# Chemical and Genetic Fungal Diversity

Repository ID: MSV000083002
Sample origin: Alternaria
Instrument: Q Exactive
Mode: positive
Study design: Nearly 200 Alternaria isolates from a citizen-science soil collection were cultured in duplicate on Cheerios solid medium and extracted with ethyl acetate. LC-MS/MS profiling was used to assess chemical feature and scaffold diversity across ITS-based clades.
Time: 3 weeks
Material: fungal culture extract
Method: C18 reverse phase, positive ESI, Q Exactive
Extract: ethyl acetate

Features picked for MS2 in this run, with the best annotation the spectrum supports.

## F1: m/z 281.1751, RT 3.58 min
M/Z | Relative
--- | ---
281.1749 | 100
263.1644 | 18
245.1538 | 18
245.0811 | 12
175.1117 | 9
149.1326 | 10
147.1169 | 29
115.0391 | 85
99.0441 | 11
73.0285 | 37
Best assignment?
Ion formula C16H25O4+; adduct and structure open.
Peak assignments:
73.0285 C3H5O2+
99.0441 C5H7O2+
115.0391 C5H7O3+
149.1326 C11H17+
175.1117 C12H15O+
245.1538 C16H21O2+ loss of 2 H2O
263.1644 C16H23O3+ loss of H2O
281.1749 C16H25O4+ precursor

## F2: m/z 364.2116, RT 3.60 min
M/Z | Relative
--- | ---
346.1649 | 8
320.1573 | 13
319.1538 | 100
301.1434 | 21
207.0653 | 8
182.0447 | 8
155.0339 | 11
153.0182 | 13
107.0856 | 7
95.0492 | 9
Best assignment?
Ion formula C20H30NO5+; adduct and structure open.
Peak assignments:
95.0492 C6H7O+
107.0856 C8H11+
153.0182 C7H5O4+
155.0339 C7H7O4+
182.0447 C8H8NO4+
207.0653 C11H11O4+
301.1434 C18H21O4+ loss of C2H9NO
319.1538 C18H23O5+ loss of C2H7N

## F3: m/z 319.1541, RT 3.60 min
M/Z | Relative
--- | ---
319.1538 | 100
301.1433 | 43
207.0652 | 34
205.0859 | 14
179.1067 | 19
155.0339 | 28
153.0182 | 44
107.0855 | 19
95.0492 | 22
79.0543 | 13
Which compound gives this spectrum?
Ion formula C18H23O5+; adduct and structure open.
Peak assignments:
79.0543 C6H7+
95.0492 C6H7O+
107.0855 C8H11+
153.0182 C7H5O4+
155.0339 C7H7O4+
179.1067 C11H15O2+
205.0859 C12H13O3+
207.0652 C11H11O4+
301.1433 C18H21O4+ loss of H2O
319.1538 C18H23O5+ precursor

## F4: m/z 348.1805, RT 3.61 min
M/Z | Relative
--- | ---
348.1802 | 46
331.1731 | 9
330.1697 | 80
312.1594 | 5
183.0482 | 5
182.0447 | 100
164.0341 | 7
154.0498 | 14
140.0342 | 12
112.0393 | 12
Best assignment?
Ion formula C19H26NO5+; adduct and structure open.
Peak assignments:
112.0393 C5H6NO2+
140.0342 C6H6NO3+
154.0498 C7H8NO3+
164.0341 C8H6NO3+
182.0447 C8H8NO4+
312.1594 C19H22NO3+ loss of 2 H2O
330.1697 C19H24NO4+ loss of H2O
348.1802 C19H26NO5+ precursor

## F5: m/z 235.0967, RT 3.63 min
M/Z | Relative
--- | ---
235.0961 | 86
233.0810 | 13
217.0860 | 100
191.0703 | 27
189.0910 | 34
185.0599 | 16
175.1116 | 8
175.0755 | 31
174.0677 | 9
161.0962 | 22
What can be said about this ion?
C13H15O4+; most likely C13H14O4 as [M+H]+. No structure assigned.
Peak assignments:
161.0962 C11H13O+ loss of C2H2O3
175.0755 C11H11O2+ loss of C2H4O2
185.0599 C12H9O2+ loss of CH6O2
189.0910 C12H13O2+ loss of CH2O2
191.0703 C11H11O3+ loss of C2H4O
217.0860 C13H13O3+ loss of H2O
235.0961 C13H15O4+ precursor

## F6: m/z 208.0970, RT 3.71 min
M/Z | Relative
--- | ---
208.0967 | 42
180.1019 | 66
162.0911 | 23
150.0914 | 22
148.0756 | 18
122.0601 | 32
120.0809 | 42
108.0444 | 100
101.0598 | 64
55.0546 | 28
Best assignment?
Ion formula C11H14NO3+; adduct and structure open.
Possible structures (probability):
0.06 5-[2-formyl-5-(hydroxymethyl)pyrrol-1-yl]pentanoic acid, O=Cc1ccc(CO)n1CCCCC(=O)O as [M+H-H2O]+ (in silico)
0.06 CC(C)C1C(=O)OCc2ccc(C=O)n21 as [M+H]+
0.03 CC(CC(=O)O)Cn1c(C=O)ccc1CO as [M+H-H2O]+ (in silico)
0.85 none of these
Peak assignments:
55.0546 C4H7+
101.0598 C5H9O2+
108.0444 C6H6NO+
120.0809 C8H10N+ loss of C3H4O3
122.0601 C7H8NO+ loss of C4H6O2
148.0756 C9H10NO+ loss of C2H4O2
150.0914 C9H12NO+ loss of C2H2O2
162.0911 C10H12NO+ loss of CH2O2
180.1019 C10H14NO2+ loss of CO
208.0967 C11H14NO3+ precursor

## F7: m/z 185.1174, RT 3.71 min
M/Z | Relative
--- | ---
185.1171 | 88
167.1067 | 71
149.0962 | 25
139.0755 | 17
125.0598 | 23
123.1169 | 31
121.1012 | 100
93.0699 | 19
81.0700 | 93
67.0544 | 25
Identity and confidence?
C10H17O3+; most likely C10H16O3 as [M+H]+. No structure assigned.
Peak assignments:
67.0544 C5H7+
81.0700 C6H9+
93.0699 C7H9+ loss of C3H8O3
123.1169 C9H15+ loss of CH2O3
125.0598 C7H9O2+ loss of C3H8O
139.0755 C8H11O2+ loss of C2H6O
149.0962 C10H13O+ loss of 2 H2O
167.1067 C10H15O2+ loss of H2O
185.1171 C10H17O3+ precursor

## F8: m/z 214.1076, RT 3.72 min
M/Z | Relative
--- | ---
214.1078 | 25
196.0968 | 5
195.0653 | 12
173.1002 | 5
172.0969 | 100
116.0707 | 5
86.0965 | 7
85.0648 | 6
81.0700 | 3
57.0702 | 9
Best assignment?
Ion formula C10H16NO4+; adduct and structure open.
Peak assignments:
57.0702 C4H9+
85.0648 C5H9O+
86.0965 C5H12N+
116.0707 C5H10NO2+ loss of C5H6O2
172.0969 C8H14NO3+ loss of C2H2O
196.0968 C10H14NO3+ loss of H2O
214.1078 C10H16NO4+ precursor

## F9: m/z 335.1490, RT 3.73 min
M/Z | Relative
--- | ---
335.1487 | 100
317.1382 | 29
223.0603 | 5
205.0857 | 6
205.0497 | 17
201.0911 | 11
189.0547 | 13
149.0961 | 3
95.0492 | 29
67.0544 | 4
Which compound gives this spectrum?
Ion formula C18H23O6+; adduct and structure open.
Peak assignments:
67.0544 C5H7+
95.0492 C6H7O+
149.0961 C10H13O+
189.0547 C11H9O3+
201.0911 C13H13O2+
205.0497 C11H9O4+
205.0857 C12H13O3+
223.0603 C11H11O5+
317.1382 C18H21O5+ loss of H2O
335.1487 C18H23O6+ precursor

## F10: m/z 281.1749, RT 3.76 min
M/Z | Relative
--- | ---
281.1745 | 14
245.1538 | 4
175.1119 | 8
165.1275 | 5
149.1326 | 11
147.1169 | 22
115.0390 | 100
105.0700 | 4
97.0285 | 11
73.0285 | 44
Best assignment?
Ion formula C16H25O4+; adduct and structure open.
Peak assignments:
73.0285 C3H5O2+
97.0285 C5H5O2+
105.0700 C8H9+
115.0390 C5H7O3+
149.1326 C11H17+
165.1275 C11H17O+
175.1119 C12H15O+
245.1538 C16H21O2+ loss of 2 H2O
281.1745 C16H25O4+ precursor

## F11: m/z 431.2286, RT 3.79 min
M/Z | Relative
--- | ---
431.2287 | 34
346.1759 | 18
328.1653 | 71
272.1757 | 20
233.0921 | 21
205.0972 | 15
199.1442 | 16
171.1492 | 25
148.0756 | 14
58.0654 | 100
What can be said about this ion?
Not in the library, but it fragments like Tentoxin (CC(C)CC1NC(=O)C(C)N(C)C(=O)CNC(=O)C(=Cc2ccccc2)N(C)C1=O) offset by +15.9949 = +O. 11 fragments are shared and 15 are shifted. Formula C22H30N4O5, [M+H]+. Reads as an extra oxygen (hydroxylated or oxidized form). The formula is firmer than the structure.
Peak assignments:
58.0654 C3H8N+
148.0756 C9H10NO+
171.1492 C9H19N2O+
199.1442 C10H19N2O2+
205.0972 C11H13N2O2+
233.0921 C12H13N2O3+
272.1757 C16H22N3O+
328.1653 C18H22N3O3+
346.1759 C18H24N3O4+ loss of C4H7NO
431.2287 C22H31N4O5+ precursor

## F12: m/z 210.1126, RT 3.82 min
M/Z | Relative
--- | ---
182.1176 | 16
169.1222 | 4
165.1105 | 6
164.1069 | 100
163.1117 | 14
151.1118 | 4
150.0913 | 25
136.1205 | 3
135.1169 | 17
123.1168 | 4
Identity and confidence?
Ion formula C11H16NO3+; adduct and structure open.
Peak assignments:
123.1168 C9H15+ loss of C2HNO3
135.1169 C10H15+ loss of CHNO3
150.0913 C9H12NO+ loss of C2H4O2
164.1069 C10H14NO+ loss of CH2O2
182.1176 C10H16NO2+ loss of CO

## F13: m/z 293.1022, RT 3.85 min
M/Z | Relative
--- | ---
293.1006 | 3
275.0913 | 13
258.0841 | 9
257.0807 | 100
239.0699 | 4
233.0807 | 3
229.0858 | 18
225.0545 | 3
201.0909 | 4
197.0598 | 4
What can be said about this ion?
[M+H]+ of Altenuene (C15H16O6); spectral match. COc1cc(O)c2c(c1)C1=CC(O)C(O)CC1(C)OC2=O.
Peak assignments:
197.0598 C13H9O2+ loss of C2H8O4
201.0909 C13H13O2+ loss of C2H4O4
225.0545 C14H9O3+ loss of CH8O3
229.0858 C14H13O3+ loss of CH2O2 + H2O
239.0699 C15H11O3+ loss of 3 H2O
257.0807 C15H13O4+ loss of 2 H2O
275.0913 C15H15O5+ loss of H2O
293.1006 C15H17O6+ precursor

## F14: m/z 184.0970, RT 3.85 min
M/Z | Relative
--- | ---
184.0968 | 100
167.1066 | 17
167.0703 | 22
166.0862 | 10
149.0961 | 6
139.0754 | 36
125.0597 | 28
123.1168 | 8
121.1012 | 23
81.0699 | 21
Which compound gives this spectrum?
C9H14NO3+; most likely C9H13NO3 as [M+H]+. No structure assigned.
Possible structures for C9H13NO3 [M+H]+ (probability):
0.20 3-Aipta, CC(=O)C1=C(O)C(C(C)C)NC1=O
0.80 none of these
Peak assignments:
81.0699 C6H9+
125.0597 C7H9O2+ loss of C2H5NO
139.0754 C8H11O2+ loss of CH3NO
166.0862 C9H12NO2+ loss of H2O
167.0703 C9H11O3+ loss of NH3
184.0968 C9H14NO3+ precursor

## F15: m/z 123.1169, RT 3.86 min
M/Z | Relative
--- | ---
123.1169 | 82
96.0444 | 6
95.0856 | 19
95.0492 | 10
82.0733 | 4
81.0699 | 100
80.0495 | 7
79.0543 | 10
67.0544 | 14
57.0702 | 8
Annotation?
Ion formula C9H15+; adduct and structure open.
Peak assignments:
57.0702 C4H9+ loss of C5H6
67.0544 C5H7+ loss of C4H8
79.0543 C6H7+ loss of C3H8
81.0699 C6H9+ loss of C3H6
95.0856 C7H11+ loss of C2H4
123.1169 C9H15+ precursor

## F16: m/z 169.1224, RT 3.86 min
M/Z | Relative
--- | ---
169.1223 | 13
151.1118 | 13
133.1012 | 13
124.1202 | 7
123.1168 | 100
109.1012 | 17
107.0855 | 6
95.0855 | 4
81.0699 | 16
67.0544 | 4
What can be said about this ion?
C10H17O2+; most likely C10H16O2 as [M+H]+. No structure assigned.
Possible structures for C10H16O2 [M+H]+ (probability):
0.10 Chrysanthemic acid, CC(C)=CC1C(C(=O)O)C1(C)C
0.07 CC1COC(=O)C2C(C)CCC12
0.83 none of these
Peak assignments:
81.0699 C6H9+ loss of C4H8O2
107.0855 C8H11+ loss of C2H6O2
109.1012 C8H13+ loss of C2H4O2
123.1168 C9H15+ loss of CH2O2
151.1118 C10H15O+ loss of H2O
169.1223 C10H17O2+ precursor

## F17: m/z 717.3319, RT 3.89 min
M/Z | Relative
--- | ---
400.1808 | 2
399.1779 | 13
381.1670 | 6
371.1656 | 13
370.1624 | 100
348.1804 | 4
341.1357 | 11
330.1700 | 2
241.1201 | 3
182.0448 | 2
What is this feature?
Unassigned.

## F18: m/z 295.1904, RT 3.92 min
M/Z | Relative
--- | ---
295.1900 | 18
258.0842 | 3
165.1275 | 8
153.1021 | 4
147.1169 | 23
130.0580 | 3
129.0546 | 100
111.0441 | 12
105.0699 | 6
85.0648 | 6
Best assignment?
Ion formula C17H27O4+; adduct and structure open.
Peak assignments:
85.0648 C5H9O+
105.0699 C8H9+
111.0441 C6H7O2+
129.0546 C6H9O3+
165.1275 C11H17O+
295.1900 C17H27O4+ precursor

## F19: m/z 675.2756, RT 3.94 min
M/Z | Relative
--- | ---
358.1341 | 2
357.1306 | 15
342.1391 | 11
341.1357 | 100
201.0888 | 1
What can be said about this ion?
Unassigned.

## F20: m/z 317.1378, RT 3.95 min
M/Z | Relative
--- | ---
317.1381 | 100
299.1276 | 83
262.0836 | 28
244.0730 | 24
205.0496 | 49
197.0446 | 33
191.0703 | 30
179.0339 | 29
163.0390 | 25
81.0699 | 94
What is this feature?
Ion formula probably C18H21O5+.
Peak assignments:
81.0699 C6H9+
163.0390 C9H7O3+
179.0339 C9H7O4+
191.0703 C11H11O3+
197.0446 C9H9O5+
205.0496 C11H9O4+
244.0730 C14H12O4+•
262.0836 C14H14O5+•
299.1276 C18H19O4+ loss of H2O
317.1381 C18H21O5+ precursor

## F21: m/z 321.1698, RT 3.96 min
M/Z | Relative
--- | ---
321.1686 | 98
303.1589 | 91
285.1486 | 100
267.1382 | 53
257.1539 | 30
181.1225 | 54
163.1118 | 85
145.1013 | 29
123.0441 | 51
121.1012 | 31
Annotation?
C18H25O5+; most likely C18H24O5 as [M+H]+. No structure assigned.
Possible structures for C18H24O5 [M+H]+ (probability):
0.04 CC12CCC3C(CCC4(O)C(O)C(=O)C=CC34O)C1CCC2=O
0.03 Tricycloalternarene L, CC(CCC(=O)O)C1=CCC2(C)OC3=C(CC12)C(=O)CCC3O
0.03 Tricycloalternarene a, CC(CCC(=O)O)C1=CCC2(C)OC3=C(CC12)C(=O)C(O)CC3
0.90 none of these
Peak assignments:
123.0441 C7H7O2+
145.1013 C11H13+
163.1118 C11H15O+
181.1225 C11H17O2+
257.1539 C17H21O2+ loss of CH2O2 + H2O
267.1382 C18H19O2+ loss of 3 H2O
285.1486 C18H21O3+ loss of 2 H2O
303.1589 C18H23O4+ loss of H2O
321.1686 C18H25O5+ precursor

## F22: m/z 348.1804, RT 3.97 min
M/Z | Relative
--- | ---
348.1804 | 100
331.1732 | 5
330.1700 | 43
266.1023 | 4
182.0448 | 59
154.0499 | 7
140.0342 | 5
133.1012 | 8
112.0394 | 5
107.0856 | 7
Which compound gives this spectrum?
C19H26NO5+; most likely C19H25NO5 as [M+H]+. No structure assigned.
Peak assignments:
107.0856 C8H11+
112.0394 C5H6NO2+
140.0342 C6H6NO3+
154.0499 C7H8NO3+
182.0448 C8H8NO4+
266.1023 C13H16NO5+ loss of C6H10
330.1700 C19H24NO4+ loss of H2O
348.1804 C19H26NO5+ precursor

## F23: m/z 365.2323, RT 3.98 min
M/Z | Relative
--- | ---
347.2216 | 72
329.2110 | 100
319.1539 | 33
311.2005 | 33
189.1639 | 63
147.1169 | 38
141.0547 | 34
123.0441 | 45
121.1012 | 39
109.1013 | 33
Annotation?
Ion formula C21H33O5+; adduct and structure open.
Peak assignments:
109.1013 C8H13+
123.0441 C7H7O2+
141.0547 C7H9O3+
189.1639 C14H21+
311.2005 C21H27O2+ loss of 3 H2O
329.2110 C21H29O3+ loss of 2 H2O
347.2216 C21H31O4+ loss of H2O

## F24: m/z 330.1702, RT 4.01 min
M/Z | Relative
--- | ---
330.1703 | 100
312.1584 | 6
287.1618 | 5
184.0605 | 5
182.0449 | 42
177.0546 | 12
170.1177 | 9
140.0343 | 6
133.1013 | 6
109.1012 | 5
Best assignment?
Ion formula C19H24NO4+; adduct and structure open.
Peak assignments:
109.1012 C8H13+
140.0343 C6H6NO3+
170.1177 C9H16NO2+
177.0546 C10H9O3+
182.0449 C8H8NO4+
184.0605 C8H10NO4+
330.1703 C19H24NO4+ precursor

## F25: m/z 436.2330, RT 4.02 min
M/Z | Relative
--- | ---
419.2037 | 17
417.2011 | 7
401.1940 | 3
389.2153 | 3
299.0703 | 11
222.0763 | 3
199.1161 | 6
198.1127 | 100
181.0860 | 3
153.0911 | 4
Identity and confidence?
Unassigned.

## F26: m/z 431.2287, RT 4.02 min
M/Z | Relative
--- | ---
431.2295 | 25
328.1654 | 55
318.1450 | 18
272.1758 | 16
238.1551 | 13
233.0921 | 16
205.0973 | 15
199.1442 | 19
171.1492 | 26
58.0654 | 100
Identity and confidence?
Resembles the [M+H]+ spectrum of Tentoxin (CC(C)CC1NC(=O)C(C)N(C)C(=O)CNC(=O)C(=Cc2ccccc2)N(C)C1=O, m/z 415.2340); the precursor differs by +O. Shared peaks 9, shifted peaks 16. Formula C22H30N4O5, [M+H]+. Most simply an extra oxygen (hydroxylated or oxidized form), position undetermined. Treat the relationship as a lead only.
Peak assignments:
58.0654 C3H8N+
171.1492 C9H19N2O+
199.1442 C10H19N2O2+
205.0973 C11H13N2O2+
233.0921 C12H13N2O3+
238.1551 C12H20N3O2+
272.1758 C16H22N3O+
318.1450 C16H20N3O4+
328.1654 C18H22N3O3+
431.2295 C22H31N4O5+ precursor

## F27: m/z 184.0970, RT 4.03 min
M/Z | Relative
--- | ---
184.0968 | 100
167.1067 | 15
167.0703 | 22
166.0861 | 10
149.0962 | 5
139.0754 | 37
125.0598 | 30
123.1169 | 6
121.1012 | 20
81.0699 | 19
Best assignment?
C9H14NO3+; most likely C9H13NO3 as [M+H]+. No structure assigned.
Possible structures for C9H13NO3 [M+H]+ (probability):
0.10 3-Aipta, CC(=O)C1=C(O)C(C(C)C)NC1=O
0.90 none of these
Peak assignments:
81.0699 C6H9+
125.0598 C7H9O2+ loss of C2H5NO
139.0754 C8H11O2+ loss of CH3NO
166.0861 C9H12NO2+ loss of H2O
167.0703 C9H11O3+ loss of NH3
184.0968 C9H14NO3+ precursor

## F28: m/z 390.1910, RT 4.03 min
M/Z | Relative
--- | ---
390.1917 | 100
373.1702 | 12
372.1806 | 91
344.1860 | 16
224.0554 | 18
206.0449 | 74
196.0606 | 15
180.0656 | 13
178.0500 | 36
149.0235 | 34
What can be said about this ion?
Ion formula C21H28NO6+; adduct and structure open.
Peak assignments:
149.0235 C8H5O3+
178.0500 C9H8NO3+
180.0656 C9H10NO3+
196.0606 C9H10NO4+
206.0449 C10H8NO4+
224.0554 C10H10NO5+
344.1860 C20H26NO4+ loss of CH2O2
372.1806 C21H26NO5+ loss of H2O
390.1917 C21H28NO6+ precursor

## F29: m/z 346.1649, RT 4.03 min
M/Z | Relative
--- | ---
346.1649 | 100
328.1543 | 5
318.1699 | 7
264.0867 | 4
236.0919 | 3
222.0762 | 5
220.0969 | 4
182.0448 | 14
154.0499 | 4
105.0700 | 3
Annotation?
Ion formula C19H24NO5+; adduct and structure open.
Peak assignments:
105.0700 C8H9+
154.0499 C7H8NO3+
182.0448 C8H8NO4+
220.0969 C12H14NO3+
222.0762 C11H12NO4+
236.0919 C12H14NO4+
264.0867 C13H14NO5+ loss of C6H10
318.1699 C18H24NO4+ loss of CO
328.1543 C19H22NO4+ loss of H2O
346.1649 C19H24NO5+ precursor

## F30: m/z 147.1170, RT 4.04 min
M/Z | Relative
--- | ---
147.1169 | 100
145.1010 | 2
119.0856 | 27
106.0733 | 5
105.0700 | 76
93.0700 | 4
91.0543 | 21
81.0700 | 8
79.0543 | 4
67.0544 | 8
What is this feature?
Ion formula C11H15+; adduct and structure open. May be an in-source fragment.
Peak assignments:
67.0544 C5H7+ loss of C6H8
79.0543 C6H7+ loss of C5H8
81.0700 C6H9+ loss of C5H6
91.0543 C7H7+ loss of C4H8
93.0700 C7H9+ loss of C4H6
105.0700 C8H9+ loss of C3H6
119.0856 C9H11+ loss of C2H4

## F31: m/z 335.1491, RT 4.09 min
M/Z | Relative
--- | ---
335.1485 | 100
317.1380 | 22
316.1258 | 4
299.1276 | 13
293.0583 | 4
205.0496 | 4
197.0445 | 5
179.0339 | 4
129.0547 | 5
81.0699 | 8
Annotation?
Ion formula probably C18H23O6+.
Peak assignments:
81.0699 C6H9+
129.0547 C6H9O3+
179.0339 C9H7O4+
197.0445 C9H9O5+
205.0496 C11H9O4+
299.1276 C18H19O4+ loss of 2 H2O
317.1380 C18H21O5+ loss of H2O
335.1485 C18H23O6+ precursor

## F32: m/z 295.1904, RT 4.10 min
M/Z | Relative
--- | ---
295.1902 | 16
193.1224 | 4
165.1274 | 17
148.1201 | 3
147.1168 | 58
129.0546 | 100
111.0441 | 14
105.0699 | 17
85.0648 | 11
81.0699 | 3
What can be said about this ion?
C17H27O4+; most likely C17H26O4 as [M+H]+. No structure assigned.
Peak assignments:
85.0648 C5H9O+
105.0699 C8H9+
111.0441 C6H7O2+
129.0546 C6H9O3+
165.1274 C11H17O+
193.1224 C12H17O2+
295.1902 C17H27O4+ precursor

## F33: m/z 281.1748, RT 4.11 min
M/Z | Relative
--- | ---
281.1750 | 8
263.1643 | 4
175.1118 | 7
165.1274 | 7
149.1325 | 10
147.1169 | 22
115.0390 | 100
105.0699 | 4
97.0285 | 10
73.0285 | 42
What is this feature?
C16H25O4+; most likely C16H24O4 as [M+H]+. No structure assigned.
Peak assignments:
73.0285 C3H5O2+
97.0285 C5H5O2+
115.0390 C5H7O3+
149.1325 C11H17+
165.1274 C11H17O+
175.1118 C12H15O+
281.1750 C16H25O4+ precursor

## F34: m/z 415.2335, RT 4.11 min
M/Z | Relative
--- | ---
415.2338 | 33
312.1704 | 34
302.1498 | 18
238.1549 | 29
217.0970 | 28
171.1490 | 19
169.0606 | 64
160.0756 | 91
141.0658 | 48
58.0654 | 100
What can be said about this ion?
[M+H]+ of C22H30N4O4. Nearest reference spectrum Tentoxin, CC(C)CC1NC(=O)C(C)N(C)C(=O)CNC(=O)C(=Cc2ccccc2)N(C)C1=O; the fit is partial, so an isomer is as likely.
Peak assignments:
58.0654 C3H8N+
160.0756 C10H10NO+
171.1490 C9H19N2O+
217.0970 C12H13N2O2+
238.1549 C12H20N3O2+
302.1498 C16H20N3O3+
312.1704 C18H22N3O2+
415.2338 C22H31N4O4+ precursor

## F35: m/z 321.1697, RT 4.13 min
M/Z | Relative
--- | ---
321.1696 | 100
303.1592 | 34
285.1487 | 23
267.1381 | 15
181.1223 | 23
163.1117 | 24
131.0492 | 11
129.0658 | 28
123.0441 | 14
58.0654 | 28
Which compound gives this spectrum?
Ion formula C18H25O5+; adduct and structure open.
Possible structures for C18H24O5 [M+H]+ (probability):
0.10 Tricycloalternarene a, CC(CCC(=O)O)C1=CCC2(C)OC3=C(CC12)C(=O)C(O)CC3
0.05 Tricycloalternarene L, CC(CCC(=O)O)C1=CCC2(C)OC3=C(CC12)C(=O)CCC3O
0.85 none of these
Peak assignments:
123.0441 C7H7O2+
131.0492 C9H7O+
163.1117 C11H15O+
181.1223 C11H17O2+
267.1381 C18H19O2+ loss of 3 H2O
285.1487 C18H21O3+ loss of 2 H2O
303.1592 C18H23O4+ loss of H2O
321.1696 C18H25O5+ precursor

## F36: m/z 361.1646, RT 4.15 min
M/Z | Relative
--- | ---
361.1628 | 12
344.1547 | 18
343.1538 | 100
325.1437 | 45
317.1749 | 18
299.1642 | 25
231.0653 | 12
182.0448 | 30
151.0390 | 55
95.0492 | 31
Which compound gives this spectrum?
Ion formula C20H25O6+; adduct and structure open.
Peak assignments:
95.0492 C6H7O+
151.0390 C8H7O3+
231.0653 C13H11O4+
299.1642 C19H23O3+ loss of CH2O3
317.1749 C19H25O4+ loss of CO2
325.1437 C20H21O4+ loss of 2 H2O
343.1538 C20H23O5+ loss of H2O
361.1628 C20H25O6+ precursor

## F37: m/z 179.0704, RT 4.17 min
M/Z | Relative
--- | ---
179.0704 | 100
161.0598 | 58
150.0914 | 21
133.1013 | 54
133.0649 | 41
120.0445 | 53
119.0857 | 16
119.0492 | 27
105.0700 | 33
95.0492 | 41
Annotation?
Ion formula C10H11O3+; adduct and structure open. May be an in-source fragment.
Peak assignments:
95.0492 C6H7O+ loss of C4H4O2
105.0700 C8H9+ loss of C2H2O3
119.0492 C8H7O+ loss of C2H4O2
133.0649 C9H9O+ loss of CH2O2
161.0598 C10H9O2+ loss of H2O
179.0704 C10H11O3+ precursor

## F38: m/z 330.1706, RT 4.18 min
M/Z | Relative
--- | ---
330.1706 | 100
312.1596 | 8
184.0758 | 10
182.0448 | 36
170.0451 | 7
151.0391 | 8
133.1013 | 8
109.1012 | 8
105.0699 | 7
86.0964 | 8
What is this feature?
Ion formula C19H24NO4+; adduct and structure open.
Peak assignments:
86.0964 C5H12N+
105.0699 C8H9+
109.1012 C8H13+
151.0391 C8H7O3+
170.0451 C7H8NO4+
182.0448 C8H8NO4+
184.0758 C12H10NO+
312.1596 C19H22NO3+ loss of H2O
330.1706 C19H24NO4+ precursor
